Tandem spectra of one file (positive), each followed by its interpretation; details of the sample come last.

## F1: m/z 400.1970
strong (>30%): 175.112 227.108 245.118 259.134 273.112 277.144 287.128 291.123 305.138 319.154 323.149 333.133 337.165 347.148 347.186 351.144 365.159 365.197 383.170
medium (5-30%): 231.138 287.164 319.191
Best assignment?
Likely formula C19H26O8 ([M+NH4]+, ion C19H30NO8+). Estimated probability 0.98. Eluted at 420 s.
Assigned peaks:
- 383.170 C19H27O8+
- 365.159 C19H25O7+
- 351.144 C18H23O7+
- 347.148 C19H23O6+
- 337.165 C18H25O6+
- 333.133 C18H21O6+
- 323.149 C17H23O6+
- 319.154 C18H23O5+
- 305.138 C17H21O5+
- 291.123 C16H19O5+
- 287.164 C18H23O3+
- 287.128 C17H19O4+
- 277.144 C16H21O4+
- 273.112 C16H17O4+
- 259.134 C16H19O3+
- 231.138 C15H19O2+
- 175.112 C12H15O+

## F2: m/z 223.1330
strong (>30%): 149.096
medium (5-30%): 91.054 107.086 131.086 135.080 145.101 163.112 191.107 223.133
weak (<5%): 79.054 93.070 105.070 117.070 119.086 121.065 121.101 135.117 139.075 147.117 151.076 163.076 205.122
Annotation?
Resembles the [M+H-H2O]+ spectrum of Methyl jasmonate (CCC=CCC1C(=O)CCC1CC(=O)OC, m/z 207.1380); the precursor differs by +O. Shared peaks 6, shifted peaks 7. That gives C13H19O3+. Suggests an extra oxygen (hydroxylated or oxidized form). The scaffold is a hypothesis. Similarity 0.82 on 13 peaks. Eluted at 382 s.
Assigned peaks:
- 223.133 C13H19O3+ precursor
- 205.122 C13H17O2+
- 191.107 C12H15O2+
- 163.112 C11H15O+
- 151.076 C9H11O2+
- 147.117 C11H15+
- 135.080 C9H11O+
- 121.065 C8H9O+
- 119.086 C9H11+
- 107.086 C8H11+
- 105.070 C8H9+
- 93.070 C7H9+
- 91.054 C7H7+
- 79.054 C6H7+

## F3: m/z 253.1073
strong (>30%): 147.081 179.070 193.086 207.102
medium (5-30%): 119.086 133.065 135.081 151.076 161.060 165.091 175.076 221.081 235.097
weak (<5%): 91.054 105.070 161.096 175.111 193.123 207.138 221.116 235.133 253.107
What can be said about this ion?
The ion is C13H17O5+. Estimated probability 1.00. Eluted at 393 s.
Assigned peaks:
- 253.107 C13H17O5+ precursor
- 235.097 C13H15O4+
- 221.081 C12H13O4+
- 207.102 C12H15O3+
- 193.086 C11H13O3+
- 179.070 C10H11O3+
- 175.076 C11H11O2+
- 165.091 C10H13O2+
- 161.060 C10H9O2+
- 151.076 C9H11O2+
- 147.081 C10H11O+
- 135.081 C9H11O+
- 133.065 C9H9O+
- 119.086 C9H11+
- 105.070 C8H9+

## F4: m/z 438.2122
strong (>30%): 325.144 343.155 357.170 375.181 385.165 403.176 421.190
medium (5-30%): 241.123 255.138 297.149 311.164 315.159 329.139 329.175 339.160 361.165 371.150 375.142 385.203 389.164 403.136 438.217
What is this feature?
Likely formula C22H28O8 ([M+NH4]+, ion C22H32NO8+). Estimated probability 0.95. Eluted at 385 s.
Assigned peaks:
- 438.217 C22H32NO8+ precursor
- 403.176 C22H27O7+
- 385.165 C22H25O6+
- 375.181 C21H27O6+
- 371.150 C21H23O6+
- 361.165 C20H25O6+
- 357.170 C21H25O5+
- 343.155 C20H23O5+
- 339.160 C21H23O4+
- 329.175 C20H25O4+
- 329.139 C19H21O5+
- 325.144 C20H21O4+
- 315.159 C19H23O4+
- 311.164 C20H23O3+
- 297.149 C19H21O3+
- 255.138 C17H19O2+
- 241.123 C16H17O2+

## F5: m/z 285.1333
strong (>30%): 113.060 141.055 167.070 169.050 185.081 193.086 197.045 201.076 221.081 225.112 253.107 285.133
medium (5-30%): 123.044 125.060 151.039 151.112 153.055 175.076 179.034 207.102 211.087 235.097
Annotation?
Likely formula C14H20O6 ([M+H]+, ion C14H21O6+). Estimated probability 0.85. Eluted at 376 s.
Assigned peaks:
- 285.133 C14H21O6+ precursor
- 253.107 C13H17O5+
- 235.097 C13H15O4+
- 225.112 C12H17O4+
- 221.081 C12H13O4+
- 207.102 C12H15O3+
- 201.076 C9H13O5+
- 197.045 C9H9O5+
- 193.086 C11H13O3+
- 185.081 C9H13O4+
- 175.076 C11H11O2+
- 169.050 C8H9O4+
- 167.070 C9H11O3+
- 153.055 C8H9O3+
- 151.112 C10H15O+
- 151.039 C8H7O3+
- 141.055 C7H9O3+
- 125.060 C7H9O2+
- 123.044 C7H7O2+
- 113.060 C6H9O2+

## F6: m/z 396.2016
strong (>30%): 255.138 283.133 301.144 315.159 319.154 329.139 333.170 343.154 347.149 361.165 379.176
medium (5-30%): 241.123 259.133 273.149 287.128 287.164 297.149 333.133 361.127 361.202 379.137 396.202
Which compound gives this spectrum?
Likely formula C20H26O7 ([M+NH4]+, ion C20H30NO7+). Estimated probability 0.97. Eluted at 401 s.
Assigned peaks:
- 396.202 C20H30NO7+ precursor
- 379.176 C20H27O7+
- 361.165 C20H25O6+
- 347.149 C19H23O6+
- 343.154 C20H23O5+
- 333.170 C19H25O5+
- 333.133 C18H21O6+
- 329.139 C19H21O5+
- 319.154 C18H23O5+
- 315.159 C19H23O4+
- 301.144 C18H21O4+
- 297.149 C19H21O3+
- 287.164 C18H23O3+
- 287.128 C17H19O4+
- 283.133 C18H19O3+
- 273.149 C17H21O3+
- 259.133 C16H19O3+
- 255.138 C17H19O2+

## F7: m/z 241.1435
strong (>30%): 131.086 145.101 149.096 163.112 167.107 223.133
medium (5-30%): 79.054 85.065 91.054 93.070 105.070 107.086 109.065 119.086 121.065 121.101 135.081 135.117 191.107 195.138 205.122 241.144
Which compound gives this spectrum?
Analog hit: 12-hydroxyjasmonic acid | O=C(O)CC1CCC(=O)C1CC=CCCO | [M+H]+ | delta +14.0157 | +CH2. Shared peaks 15, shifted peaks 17. Formula C13H20O4, [M+H]+. Treat the relationship as a lead only. Eluted at 409 s.
Assigned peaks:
- 241.144 C13H21O4+ precursor
- 223.133 C13H19O3+
- 205.122 C13H17O2+
- 191.107 C12H15O2+
- 167.107 C10H15O2+
- 163.112 C11H15O+
- 135.117 C10H15+
- 135.081 C9H11O+
- 121.101 C9H13+
- 121.065 C8H9O+
- 119.086 C9H11+
- 109.065 C7H9O+
- 107.086 C8H11+
- 105.070 C8H9+
- 93.070 C7H9+
- 91.054 C7H7+
- 85.065 C5H9O+
- 79.054 C6H7+

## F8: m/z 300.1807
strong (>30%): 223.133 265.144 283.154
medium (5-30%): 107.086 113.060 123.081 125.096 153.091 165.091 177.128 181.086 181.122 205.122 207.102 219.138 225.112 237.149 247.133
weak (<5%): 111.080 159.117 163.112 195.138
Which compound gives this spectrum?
Likely formula C15H22O5 ([M+NH4]+, ion C15H26NO5+). Estimated probability 0.99. Eluted at 405 s.
Assigned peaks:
- 283.154 C15H23O5+
- 265.144 C15H21O4+
- 247.133 C15H19O3+
- 237.149 C14H21O3+
- 225.112 C12H17O4+
- 223.133 C13H19O3+
- 219.138 C14H19O2+
- 207.102 C12H15O3+
- 205.122 C13H17O2+
- 181.122 C11H17O2+
- 181.086 C10H13O3+
- 177.128 C12H17O+
- 165.091 C10H13O2+
- 163.112 C11H15O+
- 153.091 C9H13O2+
- 125.096 C8H13O+
- 123.081 C8H11O+
- 113.060 C6H9O2+
- 111.080 C7H11O+
- 107.086 C8H11+

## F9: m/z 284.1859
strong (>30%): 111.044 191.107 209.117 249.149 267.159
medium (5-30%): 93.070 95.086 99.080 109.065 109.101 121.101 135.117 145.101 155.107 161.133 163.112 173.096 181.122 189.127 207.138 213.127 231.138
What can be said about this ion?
Likely formula C15H22O4 ([M+NH4]+, ion C15H26NO4+). Estimated probability 1.00. Eluted at 402 s.
Assigned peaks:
- 267.159 C15H23O4+
- 249.149 C15H21O3+
- 231.138 C15H19O2+
- 213.127 C15H17O+
- 209.117 C12H17O3+
- 207.138 C13H19O2+
- 191.107 C12H15O2+
- 189.127 C13H17O+
- 181.122 C11H17O2+
- 173.096 C12H13O+
- 163.112 C11H15O+
- 161.133 C12H17+
- 155.107 C9H15O2+
- 135.117 C10H15+
- 121.101 C9H13+
- 111.044 C6H7O2+
- 109.101 C8H13+
- 109.065 C7H9O+
- 99.080 C6H11O+
- 95.086 C7H11+
- 93.070 C7H9+

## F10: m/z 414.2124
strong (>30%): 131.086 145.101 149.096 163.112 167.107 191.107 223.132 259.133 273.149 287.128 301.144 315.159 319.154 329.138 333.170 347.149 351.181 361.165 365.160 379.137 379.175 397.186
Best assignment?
The ion is C20H32NO8+. Estimated probability 0.99. Eluted at 411 s.
Assigned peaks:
- 397.186 C20H29O8+
- 379.175 C20H27O7+
- 365.160 C19H25O7+
- 361.165 C20H25O6+
- 351.181 C19H27O6+
- 347.149 C19H23O6+
- 333.170 C19H25O5+
- 329.138 C19H21O5+
- 319.154 C18H23O5+
- 315.159 C19H23O4+
- 301.144 C18H21O4+
- 287.128 C17H19O4+
- 273.149 C17H21O3+
- 223.132 C13H19O3+
- 191.107 C12H15O2+
- 167.107 C10H15O2+
- 163.112 C11H15O+

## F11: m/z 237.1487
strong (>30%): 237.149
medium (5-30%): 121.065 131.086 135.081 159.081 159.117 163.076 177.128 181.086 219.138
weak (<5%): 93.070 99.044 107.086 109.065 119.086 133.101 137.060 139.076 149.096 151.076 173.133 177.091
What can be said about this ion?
Likely formula C14H20O3 ([M+H]+, ion C14H21O3+). Estimated probability 0.90. Eluted at 390 s.
Assigned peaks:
- 237.149 C14H21O3+ precursor
- 219.138 C14H19O2+
- 181.086 C10H13O3+
- 177.128 C12H17O+
- 177.091 C11H13O2+
- 173.133 C13H17+
- 163.076 C10H11O2+
- 159.117 C12H15+
- 159.081 C11H11O+
- 151.076 C9H11O2+
- 139.076 C8H11O2+
- 137.060 C8H9O2+
- 135.081 C9H11O+
- 121.065 C8H9O+
- 119.086 C9H11+
- 109.065 C7H9O+
- 107.086 C8H11+
- 99.044 C5H7O2+
- 93.070 C7H9+

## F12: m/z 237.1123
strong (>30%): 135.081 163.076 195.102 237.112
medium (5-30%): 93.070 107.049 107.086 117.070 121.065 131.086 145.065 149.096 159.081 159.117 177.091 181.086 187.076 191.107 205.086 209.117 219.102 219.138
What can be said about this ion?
The ion is C13H17O4+. Estimated probability 1.00. Eluted at 408 s.
Assigned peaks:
- 237.112 C13H17O4+ precursor
- 219.102 C13H15O3+
- 209.117 C12H17O3+
- 205.086 C12H13O3+
- 195.102 C11H15O3+
- 191.107 C12H15O2+
- 187.076 C12H11O2+
- 181.086 C10H13O3+
- 177.091 C11H13O2+
- 163.076 C10H11O2+
- 159.117 C12H15+
- 159.081 C11H11O+
- 145.065 C10H9O+
- 135.081 C9H11O+
- 121.065 C8H9O+
- 117.070 C9H9+
- 107.086 C8H11+
- 107.049 C7H7O+
- 93.070 C7H9+

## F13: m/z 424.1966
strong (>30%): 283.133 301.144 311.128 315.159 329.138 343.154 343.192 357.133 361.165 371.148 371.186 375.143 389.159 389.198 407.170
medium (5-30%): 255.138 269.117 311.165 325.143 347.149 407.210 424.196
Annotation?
Likely formula C21H26O8 ([M+NH4]+, ion C21H30NO8+). Estimated probability 0.95. Eluted at 398 s.
Assigned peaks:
- 424.196 C21H30NO8+ precursor
- 407.170 C21H27O8+
- 389.159 C21H25O7+
- 375.143 C20H23O7+
- 371.148 C21H23O6+
- 361.165 C20H25O6+
- 357.133 C20H21O6+
- 347.149 C19H23O6+
- 343.154 C20H23O5+
- 329.138 C19H21O5+
- 325.143 C20H21O4+
- 315.159 C19H23O4+
- 311.165 C20H23O3+
- 311.128 C19H19O4+
- 301.144 C18H21O4+
- 283.133 C18H19O3+
- 255.138 C17H19O2+

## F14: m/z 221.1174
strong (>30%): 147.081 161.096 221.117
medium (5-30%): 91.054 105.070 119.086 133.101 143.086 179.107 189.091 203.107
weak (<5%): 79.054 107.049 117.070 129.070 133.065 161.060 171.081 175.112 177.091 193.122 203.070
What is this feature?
The ion is C13H17O3+. Estimated probability 1.00. Eluted at 421 s.
Assigned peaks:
- 221.117 C13H17O3+ precursor
- 203.107 C13H15O2+
- 193.122 C12H17O2+
- 189.091 C12H13O2+
- 179.107 C11H15O2+
- 175.112 C12H15O+
- 161.096 C11H13O+
- 147.081 C10H11O+
- 143.086 C11H11+
- 119.086 C9H11+
- 105.070 C8H9+
- 91.054 C7H7+

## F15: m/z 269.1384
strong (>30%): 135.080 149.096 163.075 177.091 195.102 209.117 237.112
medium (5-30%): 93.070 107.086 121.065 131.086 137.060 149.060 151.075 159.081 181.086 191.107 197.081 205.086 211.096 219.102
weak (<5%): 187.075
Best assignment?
The ion is C14H21O5+. Estimated probability 1.00. Eluted at 408 s.
Assigned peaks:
- 237.112 C13H17O4+
- 219.102 C13H15O3+
- 211.096 C11H15O4+
- 209.117 C12H17O3+
- 205.086 C12H13O3+
- 197.081 C10H13O4+
- 195.102 C11H15O3+
- 191.107 C12H15O2+
- 187.075 C12H11O2+
- 181.086 C10H13O3+
- 177.091 C11H13O2+
- 163.075 C10H11O2+
- 159.081 C11H11O+
- 151.075 C9H11O2+
- 149.060 C9H9O2+
- 137.060 C8H9O2+
- 135.080 C9H11O+
- 121.065 C8H9O+
- 107.086 C8H11+
- 93.070 C7H9+

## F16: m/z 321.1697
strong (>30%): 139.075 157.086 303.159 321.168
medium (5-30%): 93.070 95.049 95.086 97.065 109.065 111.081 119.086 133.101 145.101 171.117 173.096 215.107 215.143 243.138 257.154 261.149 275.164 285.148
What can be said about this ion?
The ion is C18H25O5+. Estimated probability 1.00. Eluted at 411 s.
Assigned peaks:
- 321.168 C18H25O5+ precursor
- 303.159 C18H23O4+
- 285.148 C18H21O3+
- 275.164 C17H23O3+
- 261.149 C16H21O3+
- 257.154 C17H21O2+
- 243.138 C16H19O2+
- 215.143 C15H19O+
- 215.107 C14H15O2+
- 173.096 C12H13O+
- 171.117 C13H15+
- 157.086 C8H13O3+
- 139.075 C8H11O2+
- 119.086 C9H11+
- 111.081 C7H11O+
- 109.065 C7H9O+
- 97.065 C6H9O+
- 95.086 C7H11+
- 95.049 C6H7O+
- 93.070 C7H9+

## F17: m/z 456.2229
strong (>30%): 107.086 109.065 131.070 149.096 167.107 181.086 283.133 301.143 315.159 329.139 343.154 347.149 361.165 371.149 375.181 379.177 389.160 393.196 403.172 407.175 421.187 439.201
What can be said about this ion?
Likely formula C22H30O9 ([M+NH4]+, ion C22H34NO9+). Estimated probability 0.95. Eluted at 423 s.
Assigned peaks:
- 421.187 C22H29O8+
- 389.160 C21H25O7+
- 375.181 C21H27O6+
- 371.149 C21H23O6+
- 361.165 C20H25O6+
- 347.149 C19H23O6+
- 343.154 C20H23O5+
- 329.139 C19H21O5+
- 315.159 C19H23O4+
- 181.086 C10H13O3+
- 167.107 C10H15O2+
- 131.070 C6H11O3+
- 109.065 C7H9O+
- 107.086 C8H11+

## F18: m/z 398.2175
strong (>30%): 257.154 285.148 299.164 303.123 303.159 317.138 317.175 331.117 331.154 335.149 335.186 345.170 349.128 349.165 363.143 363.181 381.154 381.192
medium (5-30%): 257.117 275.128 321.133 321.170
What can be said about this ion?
Likely formula C20H28O7 ([M+NH4]+, ion C20H32NO7+). Estimated probability 0.98. Eluted at 412 s.
Assigned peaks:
- 381.192 C20H29O7+
- 363.181 C20H27O6+
- 349.165 C19H25O6+
- 345.170 C20H25O5+
- 335.186 C19H27O5+
- 335.149 C18H23O6+
- 331.154 C19H23O5+
- 321.170 C18H25O5+
- 321.133 C17H21O6+
- 317.175 C19H25O4+
- 317.138 C18H21O5+
- 303.159 C18H23O4+
- 303.123 C17H19O5+
- 299.164 C19H23O3+
- 285.148 C18H21O3+
- 257.154 C17H21O2+

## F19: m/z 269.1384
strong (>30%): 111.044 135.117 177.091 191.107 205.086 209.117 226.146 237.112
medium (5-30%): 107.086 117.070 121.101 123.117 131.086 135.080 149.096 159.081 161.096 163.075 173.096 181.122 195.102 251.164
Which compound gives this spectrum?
The ion is C14H21O5+. Estimated probability 1.00. Eluted at 378 s.
Assigned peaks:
- 237.112 C13H17O4+
- 209.117 C12H17O3+
- 205.086 C12H13O3+
- 195.102 C11H15O3+
- 191.107 C12H15O2+
- 181.122 C11H17O2+
- 177.091 C11H13O2+
- 173.096 C12H13O+
- 163.075 C10H11O2+
- 161.096 C11H13O+
- 159.081 C11H11O+
- 135.117 C10H15+
- 135.080 C9H11O+
- 123.117 C9H15+
- 121.101 C9H13+
- 117.070 C9H9+
- 111.044 C6H7O2+
- 107.086 C8H11+

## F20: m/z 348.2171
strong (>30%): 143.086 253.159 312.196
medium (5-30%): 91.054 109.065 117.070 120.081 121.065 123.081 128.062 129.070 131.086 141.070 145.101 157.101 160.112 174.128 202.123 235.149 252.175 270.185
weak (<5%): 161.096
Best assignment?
The ion is C20H30NO4+. Estimated probability 1.00. Eluted at 422 s.
Assigned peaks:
- 312.196 C20H26NO2+
- 270.185 C18H24NO+
- 253.159 C18H21O+
- 252.175 C18H22N+
- 235.149 C18H19+
- 202.123 C13H16NO+
- 174.128 C12H16N+
- 161.096 C11H13O+
- 160.112 C11H14N+
- 157.101 C12H13+
- 143.086 C11H11+
- 141.070 C11H9+
- 129.070 C10H9+
- 123.081 C8H11O+
- 121.065 C8H9O+
- 120.081 C8H10N+
- 117.070 C9H9+
- 109.065 C7H9O+
- 91.054 C7H7+

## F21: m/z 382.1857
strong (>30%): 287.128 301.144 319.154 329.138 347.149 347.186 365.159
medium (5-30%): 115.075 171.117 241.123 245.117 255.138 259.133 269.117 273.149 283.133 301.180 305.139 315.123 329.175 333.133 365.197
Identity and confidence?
Likely formula C19H24O7 ([M+NH4]+, ion C19H28NO7+). Estimated probability 0.94. Eluted at 377 s.
Assigned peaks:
- 365.159 C19H25O7+
- 347.149 C19H23O6+
- 333.133 C18H21O6+
- 329.138 C19H21O5+
- 319.154 C18H23O5+
- 315.123 C18H19O5+
- 305.139 C17H21O5+
- 301.144 C18H21O4+
- 287.128 C17H19O4+
- 283.133 C18H19O3+
- 273.149 C17H21O3+
- 269.117 C17H17O3+
- 259.133 C16H19O3+
- 255.138 C17H19O2+
- 245.117 C15H17O3+
- 241.123 C16H17O2+
- 171.117 C13H15+
- 115.075 C6H11O2+

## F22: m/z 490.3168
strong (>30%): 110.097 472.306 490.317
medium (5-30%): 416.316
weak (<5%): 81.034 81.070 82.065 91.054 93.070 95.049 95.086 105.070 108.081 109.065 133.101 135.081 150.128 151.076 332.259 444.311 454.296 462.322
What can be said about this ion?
The ion is C28H44NO6+. Estimated probability 1.00. Eluted at 394 s.
Assigned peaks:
- 490.317 C28H44NO6+ precursor
- 472.306 C28H42NO5+
- 416.316 C26H42NO3+
- 110.097 C7H12N+
- 93.070 C7H9+

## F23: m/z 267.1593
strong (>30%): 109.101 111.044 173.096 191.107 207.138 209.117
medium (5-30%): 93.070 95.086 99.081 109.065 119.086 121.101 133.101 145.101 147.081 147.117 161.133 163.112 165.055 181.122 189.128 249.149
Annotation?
The ion is C15H23O4+. Estimated probability 1.00. Eluted at 392 s.
Assigned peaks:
- 249.149 C15H21O3+
- 209.117 C12H17O3+
- 207.138 C13H19O2+
- 191.107 C12H15O2+
- 189.128 C13H17O+
- 181.122 C11H17O2+
- 173.096 C12H13O+
- 165.055 C9H9O3+
- 163.112 C11H15O+
- 161.133 C12H17+
- 147.117 C11H15+
- 147.081 C10H11O+
- 121.101 C9H13+
- 119.086 C9H11+
- 111.044 C6H7O2+
- 109.101 C8H13+
- 109.065 C7H9O+
- 99.081 C6H11O+
- 95.086 C7H11+
- 93.070 C7H9+

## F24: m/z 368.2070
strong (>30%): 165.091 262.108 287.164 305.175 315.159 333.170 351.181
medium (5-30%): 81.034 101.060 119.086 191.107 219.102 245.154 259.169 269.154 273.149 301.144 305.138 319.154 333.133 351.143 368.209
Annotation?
Likely formula C19H26O6 ([M+NH4]+, ion C19H30NO6+). Estimated probability 0.95. Eluted at 415 s.
Assigned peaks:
- 368.209 C19H30NO6+ precursor
- 351.181 C19H27O6+
- 333.170 C19H25O5+
- 319.154 C18H23O5+
- 315.159 C19H23O4+
- 305.175 C18H25O4+
- 305.138 C17H21O5+
- 301.144 C18H21O4+
- 287.164 C18H23O3+
- 273.149 C17H21O3+
- 269.154 C18H21O2+
- 259.169 C17H23O2+
- 245.154 C16H21O2+
- 219.102 C13H15O3+
- 191.107 C12H15O2+
- 165.091 C10H13O2+
- 119.086 C9H11+
- 101.060 C5H9O2+
- 81.034 C5H5O+

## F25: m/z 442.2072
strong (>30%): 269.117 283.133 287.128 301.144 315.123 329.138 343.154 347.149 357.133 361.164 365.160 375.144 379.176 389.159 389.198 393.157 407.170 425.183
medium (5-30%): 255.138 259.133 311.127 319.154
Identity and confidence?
Likely formula C21H28O9 ([M+NH4]+, ion C21H32NO9+). Estimated probability 0.95. Eluted at 379 s.
Assigned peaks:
- 407.170 C21H27O8+
- 389.159 C21H25O7+
- 379.176 C20H27O7+
- 375.144 C20H23O7+
- 365.160 C19H25O7+
- 361.164 C20H25O6+
- 357.133 C20H21O6+
- 347.149 C19H23O6+
- 343.154 C20H23O5+
- 329.138 C19H21O5+
- 319.154 C18H23O5+
- 315.123 C18H19O5+
- 311.127 C19H19O4+
- 301.144 C18H21O4+
- 283.133 C18H19O3+
- 259.133 C16H19O3+

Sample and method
Source given for the study: Ocean Environmental Samples
MS platform: Q Exactive
Study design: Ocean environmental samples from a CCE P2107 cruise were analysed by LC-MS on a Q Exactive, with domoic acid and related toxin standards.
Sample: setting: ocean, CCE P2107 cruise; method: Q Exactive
Dataset: 220420 CCEP2107JA EnvMetabOrbi
